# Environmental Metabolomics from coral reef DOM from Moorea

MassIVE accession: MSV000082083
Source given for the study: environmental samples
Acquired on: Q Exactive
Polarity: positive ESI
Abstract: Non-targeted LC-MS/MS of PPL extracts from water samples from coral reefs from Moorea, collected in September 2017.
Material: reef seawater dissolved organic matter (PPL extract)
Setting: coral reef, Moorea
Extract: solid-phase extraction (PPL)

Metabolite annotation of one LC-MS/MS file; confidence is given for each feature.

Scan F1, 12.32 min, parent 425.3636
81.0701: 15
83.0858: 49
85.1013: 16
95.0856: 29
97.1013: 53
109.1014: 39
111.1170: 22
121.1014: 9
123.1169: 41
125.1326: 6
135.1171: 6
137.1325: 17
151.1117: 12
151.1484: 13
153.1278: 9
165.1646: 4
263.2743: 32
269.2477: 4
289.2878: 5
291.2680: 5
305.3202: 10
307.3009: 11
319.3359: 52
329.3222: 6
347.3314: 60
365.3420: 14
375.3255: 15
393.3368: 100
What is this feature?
The ion is C26H49O4+. Estimated probability 0.99.
Peaks:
  81.0701: C6H9+
  83.0858: C6H11+
  85.1013: C6H13+
  95.0856: C7H11+
  97.1013: C7H13+
  109.1014: C8H13+
  111.1170: C8H15+
  125.1326: C9H17+
  137.1325: C10H17+
  151.1484: C11H19+
  153.1278: C10H17O+
  165.1646: C12H21+
  263.2743: C19H35+ (loss of C7H14O4)
  269.2477: C17H33O2+ (loss of C9H16O2)
  291.2680: C20H35O+ (loss of C6H14O3)
  305.3202: C22H41+ (loss of C4H8O4)
  307.3009: C21H39O+ (loss of C5H10O3)
  319.3359: C23H43+ (loss of C3H6O4)
  347.3314: C24H43O+ (loss of C2H6O3)
  365.3420: C24H45O2+ (loss of C2H4O2)
  375.3255: C25H43O2+ (loss of CH6O2)
  393.3368: C25H45O3+ (loss of CH4O)

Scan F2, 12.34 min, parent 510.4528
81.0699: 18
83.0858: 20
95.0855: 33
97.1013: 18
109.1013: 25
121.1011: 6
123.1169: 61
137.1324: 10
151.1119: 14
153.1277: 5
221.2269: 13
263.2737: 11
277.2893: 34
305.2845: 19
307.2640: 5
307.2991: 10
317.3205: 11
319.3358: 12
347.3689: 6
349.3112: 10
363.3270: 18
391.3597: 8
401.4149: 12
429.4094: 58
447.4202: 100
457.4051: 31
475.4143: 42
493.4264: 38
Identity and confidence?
C31H60NO4+; most likely C31H56O4 as [M+NH4]+. No structure assigned. Estimated probability 0.97.
Peaks:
  81.0699: C6H9+
  83.0858: C6H11+
  95.0855: C7H11+
  97.1013: C7H13+
  109.1013: C8H13+
  137.1324: C10H17+
  153.1277: C10H17O+
  221.2269: C16H29+
  263.2737: C19H35+
  277.2893: C20H37+
  305.2845: C21H37O+
  307.2640: C20H35O2+
  307.2991: C21H39O+
  317.3205: C23H41+ (loss of C8H19NO4)
  319.3358: C23H43+ (loss of C8H17NO4)
  347.3689: C25H47+ (loss of C6H13NO4)
  349.3112: C23H41O2+ (loss of C8H19NO2)
  363.3270: C24H43O2+ (loss of C7H17NO2)
  401.4149: C29H53+ (loss of C2H7NO4)
  429.4094: C30H53O+ (loss of CH7NO3)
  447.4202: C30H55O2+ (loss of CH5NO2)
  457.4051: C31H53O2+ (loss of 2 H2O + NH3)
  475.4143: C31H55O3+ (loss of H2O + NH3)
  493.4264: C31H57O4+ (loss of NH3)

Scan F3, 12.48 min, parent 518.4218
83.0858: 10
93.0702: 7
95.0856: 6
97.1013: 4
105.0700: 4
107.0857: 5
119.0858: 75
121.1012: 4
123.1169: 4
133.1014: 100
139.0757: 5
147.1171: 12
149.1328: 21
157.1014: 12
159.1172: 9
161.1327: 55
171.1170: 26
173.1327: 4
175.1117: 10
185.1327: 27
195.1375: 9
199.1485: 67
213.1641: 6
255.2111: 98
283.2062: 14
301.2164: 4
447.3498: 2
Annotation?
Tentative composition C32H56NO4+. Estimated probability 0.72.
Peaks:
  83.0858: C6H11+
  93.0702: C7H9+
  95.0856: C7H11+
  97.1013: C7H13+
  107.0857: C8H11+
  119.0858: C9H11+
  133.1014: C10H13+
  139.0757: C8H11O2+
  147.1171: C11H15+
  149.1328: C11H17+
  157.1014: C12H13+
  159.1172: C12H15+
  161.1327: C12H17+
  171.1170: C13H15+
  175.1117: C12H15O+
  185.1327: C14H17+
  195.1375: C12H19O2+
  199.1485: C15H19+
  213.1641: C16H21+
  255.2111: C19H27+
  283.2062: C20H27O+
  301.2164: C20H29O2+

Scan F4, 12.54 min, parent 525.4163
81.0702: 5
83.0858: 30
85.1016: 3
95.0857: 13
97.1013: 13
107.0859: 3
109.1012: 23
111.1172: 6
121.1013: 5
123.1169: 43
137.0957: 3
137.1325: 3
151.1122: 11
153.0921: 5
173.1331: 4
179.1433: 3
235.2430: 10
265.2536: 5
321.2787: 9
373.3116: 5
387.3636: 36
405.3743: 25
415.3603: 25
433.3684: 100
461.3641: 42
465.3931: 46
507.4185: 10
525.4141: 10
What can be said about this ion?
C31H57O6+; most likely C31H56O6 as [M+H]+. No structure assigned. Class: Fatty Acyls. Estimated probability 0.96.
Peaks:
  81.0702: C6H9+
  83.0858: C6H11+
  95.0857: C7H11+
  97.1013: C7H13+
  109.1012: C8H13+
  111.1172: C8H15+
  153.0921: C9H13O2+
  235.2430: C17H31+
  265.2536: C18H33O+
  321.2787: C21H37O2+
  387.3636: C27H47O+ (loss of C4H10O5)
  405.3743: C27H49O2+ (loss of C4H8O4)
  433.3684: C28H49O3+ (loss of C3H8O3)
  461.3641: C29H49O4+ (loss of C2H8O2)
  465.3931: C29H53O4+ (loss of C2H4O2)
  525.4141: precursor

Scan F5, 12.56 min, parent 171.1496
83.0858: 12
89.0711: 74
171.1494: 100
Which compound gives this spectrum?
C9H19N2O+; most likely C9H18N2O as [M+H]+. No structure assigned. Estimated probability 0.94.
Structure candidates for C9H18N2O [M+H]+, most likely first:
  8% 2-amino-N-cyclohexylpropanamide, CC(N)C(=O)NC1CCCCC1
  4% 2-(methylamino)-N-(1-methylcyclopentyl)acetamide, CNCC(=O)NC1(C)CCCC1
  4% 1-Cyclohexyl-3-ethylurea, CCNC(=O)NC1CCCCC1
  84% something else
Peaks:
  83.0858: C6H11+ (loss of C3H8N2O)
  89.0711: C3H9N2O+ (loss of C6H10)
  171.1494: precursor

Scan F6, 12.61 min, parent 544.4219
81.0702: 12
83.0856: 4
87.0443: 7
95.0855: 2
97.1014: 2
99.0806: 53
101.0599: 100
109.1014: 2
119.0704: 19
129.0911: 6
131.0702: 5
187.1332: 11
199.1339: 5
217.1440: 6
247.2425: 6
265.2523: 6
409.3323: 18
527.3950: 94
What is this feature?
C30H58NO7+; most likely C30H54O7 as [M+NH4]+. No structure assigned. Estimated probability 0.97.
Peaks:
  81.0702: C6H9+
  87.0443: C4H7O2+
  99.0806: C6H11O+
  101.0599: C5H9O2+
  119.0704: C5H11O3+
  129.0911: C7H13O2+
  131.0702: C6H11O3+
  187.1332: C10H19O3+
  199.1339: C11H19O3+
  217.1440: C11H21O4+
  247.2425: C18H31+
  265.2523: C18H33O+
  409.3323: C25H45O4+ (loss of C5H13NO3)
  527.3950: C30H55O7+ (loss of NH3)

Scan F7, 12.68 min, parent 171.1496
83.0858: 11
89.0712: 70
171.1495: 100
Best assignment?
C9H19N2O+; most likely C9H18N2O as [M+H]+. No structure assigned. Estimated probability 0.93.
Peaks:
  83.0858: C6H11+ (loss of C3H8N2O)
  89.0712: C3H9N2O+ (loss of C6H10)
  171.1495: precursor

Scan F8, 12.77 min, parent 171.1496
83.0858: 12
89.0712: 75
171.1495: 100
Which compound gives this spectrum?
C9H19N2O+; most likely C9H18N2O as [M+H]+. No structure assigned. Estimated probability 0.93.
Peaks:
  83.0858: C6H11+ (loss of C3H8N2O)
  89.0712: C3H9N2O+ (loss of C6H10)
  171.1495: precursor

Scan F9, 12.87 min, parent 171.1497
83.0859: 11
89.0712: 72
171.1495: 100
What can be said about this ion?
C9H19N2O+; most likely C9H18N2O as [M+H]+. No structure assigned. Estimated probability 0.94.
Structure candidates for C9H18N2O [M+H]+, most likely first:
  8% 2-amino-N-cyclohexylpropanamide, CC(N)C(=O)NC1CCCCC1
  4% 2-(methylamino)-N-(1-methylcyclopentyl)acetamide, CNCC(=O)NC1(C)CCCC1
  4% 1-Cyclohexyl-3-ethylurea, CCNC(=O)NC1CCCCC1
  84% something else
Peaks:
  83.0859: C6H11+ (loss of C3H8N2O)
  89.0712: C3H9N2O+ (loss of C6H10)
  171.1495: precursor

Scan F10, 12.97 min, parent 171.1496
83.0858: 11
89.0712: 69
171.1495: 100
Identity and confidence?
C9H19N2O+; most likely C9H18N2O as [M+H]+. No structure assigned. Estimated probability 0.94.
Structure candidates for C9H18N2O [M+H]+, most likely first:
  8% 2-amino-N-cyclohexylpropanamide, CC(N)C(=O)NC1CCCCC1
  4% 2-(methylamino)-N-(1-methylcyclopentyl)acetamide, CNCC(=O)NC1(C)CCCC1
  4% 1-Cyclohexyl-3-ethylurea, CCNC(=O)NC1CCCCC1
  84% something else
Peaks:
  83.0858: C6H11+ (loss of C3H8N2O)
  89.0712: C3H9N2O+ (loss of C6H10)
  171.1495: precursor

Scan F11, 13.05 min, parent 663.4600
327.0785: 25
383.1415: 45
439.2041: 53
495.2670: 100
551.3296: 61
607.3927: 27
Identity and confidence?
No confident match or formula.

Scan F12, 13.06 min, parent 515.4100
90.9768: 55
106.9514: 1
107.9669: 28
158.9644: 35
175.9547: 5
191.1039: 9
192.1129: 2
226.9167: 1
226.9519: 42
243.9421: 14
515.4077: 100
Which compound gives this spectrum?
Unassigned.

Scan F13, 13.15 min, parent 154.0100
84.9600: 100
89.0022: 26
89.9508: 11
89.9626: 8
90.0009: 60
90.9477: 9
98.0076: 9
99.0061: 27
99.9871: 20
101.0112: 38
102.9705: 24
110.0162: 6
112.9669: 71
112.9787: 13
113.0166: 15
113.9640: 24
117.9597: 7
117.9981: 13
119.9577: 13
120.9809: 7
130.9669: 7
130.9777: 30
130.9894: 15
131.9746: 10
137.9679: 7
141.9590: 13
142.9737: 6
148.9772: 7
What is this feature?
No annotation.

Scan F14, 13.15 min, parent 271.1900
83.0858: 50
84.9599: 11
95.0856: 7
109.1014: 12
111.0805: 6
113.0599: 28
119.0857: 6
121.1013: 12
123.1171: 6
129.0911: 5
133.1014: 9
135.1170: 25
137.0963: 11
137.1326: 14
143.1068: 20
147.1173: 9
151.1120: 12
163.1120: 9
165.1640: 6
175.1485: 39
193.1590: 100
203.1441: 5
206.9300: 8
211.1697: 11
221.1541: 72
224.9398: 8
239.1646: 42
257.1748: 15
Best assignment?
The ion is C15H27O4+. Estimated probability 1.00.
Peaks:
  83.0858: C6H11+ (loss of C9H16O4)
  95.0856: C7H11+ (loss of C8H16O4)
  109.1014: C8H13+ (loss of C7H14O4)
  111.0805: C7H11O+ (loss of C8H16O3)
  113.0599: C6H9O2+ (loss of C9H18O2)
  119.0857: C9H11+ (loss of C6H16O4)
  129.0911: C7H13O2+ (loss of C8H14O2)
  133.1014: C10H13+ (loss of C5H14O4)
  137.0963: C9H13O+ (loss of C6H14O3)
  137.1326: C10H17+ (loss of C5H10O4)
  143.1068: C8H15O2+ (loss of C7H12O2)
  147.1173: C11H15+ (loss of C4H12O4)
  165.1640: C12H21+ (loss of C3H6O4)
  175.1485: C13H19+ (loss of C2H8O4)
  193.1590: C13H21O+ (loss of C2H6O3)
  203.1441: C14H19O+ (loss of CH8O3)
  211.1697: C13H23O2+ (loss of C2H4O2)
  221.1541: C14H21O2+ (loss of CH6O2)
  239.1646: C14H23O3+ (loss of CH4O)
  257.1748: C14H25O4+ (loss of CH2)

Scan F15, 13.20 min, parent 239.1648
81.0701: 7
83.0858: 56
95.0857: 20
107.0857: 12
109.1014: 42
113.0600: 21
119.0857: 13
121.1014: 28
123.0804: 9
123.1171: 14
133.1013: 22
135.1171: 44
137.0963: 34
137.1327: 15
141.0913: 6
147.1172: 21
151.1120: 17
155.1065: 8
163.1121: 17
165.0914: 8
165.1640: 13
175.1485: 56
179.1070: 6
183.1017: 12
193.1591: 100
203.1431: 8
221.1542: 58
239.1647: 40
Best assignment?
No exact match. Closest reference: 5-(6-Methyl-6-hydroxyheptyl)furan-2(5H)-one, CC(C)(O)CCCCCC1C=CC(=O)O1 ([M+H-H2O]+ 195.1380), shifted by +44.0262 (+C2H4O). That gives C14H23O3+. The link is tentative. Possibly an in-source product of F14.
Peaks:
  81.0701: C6H9+ (loss of C8H14O3)
  83.0858: C6H11+ (loss of C8H12O3)
  95.0857: C7H11+ (loss of C7H12O3)
  107.0857: C8H11+ (loss of C6H12O3)
  109.1014: C8H13+ (loss of C6H10O3)
  113.0600: C6H9O2+ (loss of C8H14O)
  119.0857: C9H11+ (loss of C5H12O3)
  123.0804: C8H11O+ (loss of C6H12O2)
  133.1013: C10H13+ (loss of C4H10O3)
  137.0963: C9H13O+ (loss of C5H10O2)
  141.0913: C8H13O2+ (loss of C6H10O)
  147.1172: C11H15+ (loss of C3H8O3)
  155.1065: C9H15O2+ (loss of C5H8O)
  163.1121: C11H15O+ (loss of C3H8O2)
  165.0914: C10H13O2+ (loss of C4H10O)
  179.1070: C11H15O2+ (loss of C3H8O)
  183.1017: C10H15O3+ (loss of C4H8)
  193.1591: C13H21O+ (loss of CH2O2)
  203.1431: C14H19O+ (loss of 2 H2O)
  221.1542: C14H21O2+ (loss of H2O)
  239.1647: precursor

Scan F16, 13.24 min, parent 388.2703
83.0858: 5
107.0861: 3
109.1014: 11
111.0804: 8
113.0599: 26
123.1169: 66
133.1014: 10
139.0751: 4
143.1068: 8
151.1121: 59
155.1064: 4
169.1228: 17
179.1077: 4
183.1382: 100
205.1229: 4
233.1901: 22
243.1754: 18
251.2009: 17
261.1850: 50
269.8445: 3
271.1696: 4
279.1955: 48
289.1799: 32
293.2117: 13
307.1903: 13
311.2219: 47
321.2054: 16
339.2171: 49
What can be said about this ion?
C20H38NO6+; most likely C20H34O6 as [M+NH4]+. No structure assigned. Estimated probability 0.99.
Peaks:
  83.0858: C6H11+
  109.1014: C8H13+
  111.0804: C7H11O+
  113.0599: C6H9O2+
  133.1014: C10H13+
  143.1068: C8H15O2+
  155.1064: C9H15O2+
  169.1228: C10H17O2+
  179.1077: C11H15O2+
  183.1382: C11H19O2+
  243.1754: C17H23O+ (loss of C3H15NO5)
  251.2009: C16H27O2+ (loss of C4H11NO4)
  261.1850: C17H25O2+ (loss of C3H13NO4)
  279.1955: C17H27O3+ (loss of C3H11NO3)
  289.1799: C18H25O3+ (loss of C2H13NO3)
  293.2117: C18H29O3+ (loss of C2H9NO3)
  307.1903: C18H27O4+ (loss of C2H11NO2)
  311.2219: C18H31O4+ (loss of C2H7NO2)
  321.2054: C19H29O4+ (loss of CH9NO2)
  339.2171: C19H31O5+ (loss of CH7NO)

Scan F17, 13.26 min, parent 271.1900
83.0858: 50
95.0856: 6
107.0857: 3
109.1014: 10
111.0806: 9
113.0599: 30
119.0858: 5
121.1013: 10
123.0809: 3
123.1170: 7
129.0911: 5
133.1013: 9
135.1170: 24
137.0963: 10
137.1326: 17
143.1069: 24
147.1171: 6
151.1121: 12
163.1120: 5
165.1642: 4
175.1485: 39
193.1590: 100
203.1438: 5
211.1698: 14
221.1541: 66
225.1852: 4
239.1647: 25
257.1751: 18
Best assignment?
The ion is C15H27O4+. Estimated probability 1.00.
Peaks:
  83.0858: C6H11+ (loss of C9H16O4)
  95.0856: C7H11+ (loss of C8H16O4)
  109.1014: C8H13+ (loss of C7H14O4)
  111.0806: C7H11O+ (loss of C8H16O3)
  113.0599: C6H9O2+ (loss of C9H18O2)
  119.0858: C9H11+ (loss of C6H16O4)
  129.0911: C7H13O2+ (loss of C8H14O2)
  133.1013: C10H13+ (loss of C5H14O4)
  137.0963: C9H13O+ (loss of C6H14O3)
  137.1326: C10H17+ (loss of C5H10O4)
  143.1069: C8H15O2+ (loss of C7H12O2)
  147.1171: C11H15+ (loss of C4H12O4)
  165.1642: C12H21+ (loss of C3H6O4)
  175.1485: C13H19+ (loss of C2H8O4)
  193.1590: C13H21O+ (loss of C2H6O3)
  203.1438: C14H19O+ (loss of CH8O3)
  211.1698: C13H23O2+ (loss of C2H4O2)
  221.1541: C14H21O2+ (loss of CH6O2)
  225.1852: C14H25O2+ (loss of CH2O2)
  239.1647: C14H23O3+ (loss of CH4O)
  257.1751: C14H25O4+ (loss of CH2)

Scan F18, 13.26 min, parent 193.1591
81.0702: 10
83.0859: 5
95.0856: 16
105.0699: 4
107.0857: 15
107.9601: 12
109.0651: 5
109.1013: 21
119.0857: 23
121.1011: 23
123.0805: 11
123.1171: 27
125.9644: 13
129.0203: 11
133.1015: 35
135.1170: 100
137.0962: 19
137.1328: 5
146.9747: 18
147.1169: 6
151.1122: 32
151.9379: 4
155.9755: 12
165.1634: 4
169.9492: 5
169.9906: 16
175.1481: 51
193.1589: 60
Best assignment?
The ion is C13H21O+. Estimated probability 0.99.
Peaks:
  81.0702: C6H9+ (loss of C7H12O)
  83.0859: C6H11+ (loss of C7H10O)
  95.0856: C7H11+ (loss of C6H10O)
  105.0699: C8H9+ (loss of C5H12O)
  107.0857: C8H11+ (loss of C5H10O)
  109.0651: C7H9O+ (loss of C6H12)
  109.1013: C8H13+ (loss of C5H8O)
  119.0857: C9H11+ (loss of C4H10O)
  123.0805: C8H11O+ (loss of C5H10)
  133.1015: C10H13+ (loss of C3H8O)
  137.0962: C9H13O+ (loss of C4H8)
  137.1328: C10H17+ (loss of C3H4O)
  147.1169: C11H15+ (loss of C2H6O)
  175.1481: C13H19+ (loss of H2O)
  193.1589: precursor

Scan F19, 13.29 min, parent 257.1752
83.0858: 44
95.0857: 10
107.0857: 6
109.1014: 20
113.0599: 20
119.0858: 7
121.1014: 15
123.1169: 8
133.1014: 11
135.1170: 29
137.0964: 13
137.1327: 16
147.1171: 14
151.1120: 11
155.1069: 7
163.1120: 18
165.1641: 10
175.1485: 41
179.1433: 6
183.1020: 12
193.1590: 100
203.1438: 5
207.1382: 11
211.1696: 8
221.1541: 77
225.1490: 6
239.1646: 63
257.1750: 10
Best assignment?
The ion is C14H25O4+. Class: Fatty Acyls. Estimated probability 1.00. Possibly an in-source product of F17.
Peaks:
  83.0858: C6H11+ (loss of C8H14O4)
  95.0857: C7H11+ (loss of C7H14O4)
  107.0857: C8H11+ (loss of C6H14O4)
  109.1014: C8H13+ (loss of C6H12O4)
  113.0599: C6H9O2+ (loss of C8H16O2)
  119.0858: C9H11+ (loss of C5H14O4)
  133.1014: C10H13+ (loss of C4H12O4)
  137.0964: C9H13O+ (loss of C5H12O3)
  137.1327: C10H17+ (loss of C4H8O4)
  147.1171: C11H15+ (loss of C3H10O4)
  155.1069: C9H15O2+ (loss of C5H10O2)
  163.1120: C11H15O+ (loss of C3H10O3)
  165.1641: C12H21+ (loss of C2H4O4)
  175.1485: C13H19+ (loss of CH6O4)
  179.1433: C12H19O+ (loss of C2H6O3)
  183.1020: C10H15O3+ (loss of C4H10O)
  193.1590: C13H21O+ (loss of CH2O2 + H2O)
  203.1438: C14H19O+ (loss of 3 H2O)
  207.1382: C13H19O2+ (loss of CH6O2)
  211.1696: C13H23O2+ (loss of CH2O2)
  221.1541: C14H21O2+ (loss of 2 H2O)
  225.1490: C13H21O3+ (loss of CH4O)
  239.1646: C14H23O3+ (loss of H2O)
  257.1750: precursor

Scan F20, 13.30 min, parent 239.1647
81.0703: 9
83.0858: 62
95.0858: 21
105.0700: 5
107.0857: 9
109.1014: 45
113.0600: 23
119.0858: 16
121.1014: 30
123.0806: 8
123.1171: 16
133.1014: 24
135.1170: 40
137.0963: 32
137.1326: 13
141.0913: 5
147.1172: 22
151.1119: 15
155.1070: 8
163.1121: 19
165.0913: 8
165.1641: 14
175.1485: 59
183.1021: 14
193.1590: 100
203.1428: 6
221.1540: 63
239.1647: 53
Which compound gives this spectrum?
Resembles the [M+H-H2O]+ spectrum of 5-(6-Methyl-6-hydroxyheptyl)furan-2(5H)-one (CC(C)(O)CCCCCC1C=CC(=O)O1, m/z 195.1380); the precursor differs by +C2H4O. That gives C14H23O3+. Treat the relationship as a lead only. Possibly an in-source product of F17.
Peaks:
  81.0703: C6H9+ (loss of C8H14O3)
  83.0858: C6H11+ (loss of C8H12O3)
  95.0858: C7H11+ (loss of C7H12O3)
  105.0700: C8H9+ (loss of C6H14O3)
  107.0857: C8H11+ (loss of C6H12O3)
  109.1014: C8H13+ (loss of C6H10O3)
  113.0600: C6H9O2+ (loss of C8H14O)
  119.0858: C9H11+ (loss of C5H12O3)
  123.0806: C8H11O+ (loss of C6H12O2)
  133.1014: C10H13+ (loss of C4H10O3)
  137.0963: C9H13O+ (loss of C5H10O2)
  141.0913: C8H13O2+ (loss of C6H10O)
  147.1172: C11H15+ (loss of C3H8O3)
  155.1070: C9H15O2+ (loss of C5H8O)
  163.1121: C11H15O+ (loss of C3H8O2)
  165.0913: C10H13O2+ (loss of C4H10O)
  183.1021: C10H15O3+ (loss of C4H8)
  193.1590: C13H21O+ (loss of CH2O2)
  203.1428: C14H19O+ (loss of 2 H2O)
  221.1540: C14H21O2+ (loss of H2O)
  239.1647: precursor

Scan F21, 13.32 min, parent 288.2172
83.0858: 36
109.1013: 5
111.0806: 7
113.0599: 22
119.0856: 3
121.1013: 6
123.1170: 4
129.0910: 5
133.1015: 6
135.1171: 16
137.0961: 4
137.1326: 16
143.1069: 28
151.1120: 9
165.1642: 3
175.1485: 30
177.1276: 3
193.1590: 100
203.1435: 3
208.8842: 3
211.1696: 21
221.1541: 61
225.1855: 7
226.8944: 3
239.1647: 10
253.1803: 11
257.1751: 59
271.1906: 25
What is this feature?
The ion is C15H30NO4+. Estimated probability 1.00.
Peaks:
  83.0858: C6H11+
  109.1013: C8H13+ (loss of C7H17NO4)
  111.0806: C7H11O+ (loss of C8H19NO3)
  113.0599: C6H9O2+ (loss of C9H21NO2)
  129.0910: C7H13O2+ (loss of C8H17NO2)
  133.1015: C10H13+ (loss of C5H17NO4)
  137.0961: C9H13O+ (loss of C6H17NO3)
  137.1326: C10H17+ (loss of C5H13NO4)
  143.1069: C8H15O2+ (loss of C7H15NO2)
  175.1485: C13H19+ (loss of C2H11NO4)
  193.1590: C13H21O+ (loss of C2H9NO3)
  211.1696: C13H23O2+ (loss of C2H7NO2)
  221.1541: C14H21O2+ (loss of CH9NO2)
  225.1855: C14H25O2+ (loss of CH5NO2)
  239.1647: C14H23O3+ (loss of CH7NO)
  253.1803: C15H25O3+ (loss of H2O + NH3)
  257.1751: C14H25O4+ (loss of CH5N)
  271.1906: C15H27O4+ (loss of NH3)

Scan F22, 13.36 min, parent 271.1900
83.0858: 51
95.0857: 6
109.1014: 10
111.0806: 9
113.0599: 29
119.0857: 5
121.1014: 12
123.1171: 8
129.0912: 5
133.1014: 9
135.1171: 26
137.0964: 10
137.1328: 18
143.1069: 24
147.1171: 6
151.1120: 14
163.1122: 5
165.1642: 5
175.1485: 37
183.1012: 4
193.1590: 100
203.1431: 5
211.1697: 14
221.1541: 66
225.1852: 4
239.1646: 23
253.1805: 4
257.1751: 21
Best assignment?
The ion is C15H27O4+. Estimated probability 1.00.
Peaks:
  83.0858: C6H11+ (loss of C9H16O4)
  95.0857: C7H11+ (loss of C8H16O4)
  109.1014: C8H13+ (loss of C7H14O4)
  111.0806: C7H11O+ (loss of C8H16O3)
  113.0599: C6H9O2+ (loss of C9H18O2)
  119.0857: C9H11+ (loss of C6H16O4)
  129.0912: C7H13O2+ (loss of C8H14O2)
  133.1014: C10H13+ (loss of C5H14O4)
  137.0964: C9H13O+ (loss of C6H14O3)
  137.1328: C10H17+ (loss of C5H10O4)
  143.1069: C8H15O2+ (loss of C7H12O2)
  147.1171: C11H15+ (loss of C4H12O4)
  165.1642: C12H21+ (loss of C3H6O4)
  175.1485: C13H19+ (loss of C2H8O4)
  193.1590: C13H21O+ (loss of C2H6O3)
  203.1431: C14H19O+ (loss of CH8O3)
  211.1697: C13H23O2+ (loss of C2H4O2)
  221.1541: C14H21O2+ (loss of CH6O2)
  225.1852: C14H25O2+ (loss of CH2O2)
  239.1646: C14H23O3+ (loss of CH4O)
  253.1805: C15H25O3+ (loss of H2O)
  257.1751: C14H25O4+ (loss of CH2)
